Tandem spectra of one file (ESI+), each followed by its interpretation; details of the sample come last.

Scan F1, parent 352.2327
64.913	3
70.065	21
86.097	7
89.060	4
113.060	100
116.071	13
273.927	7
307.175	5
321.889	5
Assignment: The ion is C16H34NO7+. tR 338 s.
Peaks: 113.060: C6H9O2+ | 307.175: C14H27O7+ loss of C2H7N

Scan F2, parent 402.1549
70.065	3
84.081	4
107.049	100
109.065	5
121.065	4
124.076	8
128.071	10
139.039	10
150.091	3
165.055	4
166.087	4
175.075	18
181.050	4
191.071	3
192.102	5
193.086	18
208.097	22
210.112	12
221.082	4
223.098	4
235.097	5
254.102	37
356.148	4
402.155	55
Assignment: Likely formula C21H23NO7 ([M+H]+, ion C21H24NO7+). tR 396 s.
Peaks: 107.049: C7H7O+ | 109.065: C7H9O+ | 124.076: C7H10NO+ | 128.071: C6H10NO2+ | 139.039: C7H7O3+ | 166.087: C9H12NO2+ | 175.075: C11H11O2+ | 181.050: C9H9O4+ | 192.102: C11H14NO2+ | 193.086: C11H13O3+ | 208.097: C11H14NO3+ loss of C10H10O4 | 210.112: C11H16NO3+ loss of C10H8O4 | 235.097: C13H15O4+ loss of C8H9NO3 | 254.102: C12H16NO5+ loss of C9H8O2 | 402.155: precursor

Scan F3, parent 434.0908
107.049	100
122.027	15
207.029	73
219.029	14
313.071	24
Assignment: Tentative composition C20H20NO8S+. tR 430 s.
Peaks: 107.049: C7H7O+ | 122.027: C3H8NO2S+ | 207.029: C10H7O5+ | 219.029: C11H7O5+ | 313.071: C17H13O6+ loss of C3H7NO2S

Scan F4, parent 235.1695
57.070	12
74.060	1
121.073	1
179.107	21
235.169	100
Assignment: Likely formula C15H22O2 ([M+H]+, ion C15H23O2+). tR 660 s.
Possible structures for C15H22O2 [M+H]+ (probability): 3,5-Ditert-butyl-4-hydroxybenzaldehyde, CC(C)(C)c1cc(C=O)cc(C(C)(C)C)c1O: 0.38 | butan-2-yl 4-tert-butylbenzoate, CCC(C)OC(=O)c1ccc(C(C)(C)C)cc1: 0.06 | 3,5-Di-tert-butylsalicylaldehyde, CC(C)(C)c1cc(C=O)c(O)c(C(C)(C)C)c1: 0.05 | something else: 0.51
Peaks: 57.070: C4H9+ loss of C11H14O2 | 179.107: C11H15O2+ loss of C4H8 | 235.169: precursor

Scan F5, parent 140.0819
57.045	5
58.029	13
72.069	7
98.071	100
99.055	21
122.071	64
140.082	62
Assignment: The ion is C6H10N3O+. Likely class: Organonitrogen compounds. tR 819 s.
Peaks: 57.045: C2H5N2+ loss of C4H5NO | 58.029: C2H4NO+ loss of C4H6N2 | 98.071: C4H8N3+ loss of C2H2O | 99.055: C4H7N2O+ loss of C2H3N | 122.071: C6H8N3+ loss of H2O | 140.082: precursor

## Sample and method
Organism: Bacteroides thetaiotaomicron
Mass spectrometer: Q Exactive
Preparation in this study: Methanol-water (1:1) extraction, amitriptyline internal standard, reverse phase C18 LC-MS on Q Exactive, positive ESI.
Medium: diluted BHI
Strain: VPI-5482
Setting: anaerobic
Material: culture supernatant
Extract: methanol-water (1:1)
Time: 12 h
Method: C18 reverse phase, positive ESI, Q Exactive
Treatment: phloretin
Dose: 20 uL
Data set: Bacteroides thetaiotaomicron
Tags: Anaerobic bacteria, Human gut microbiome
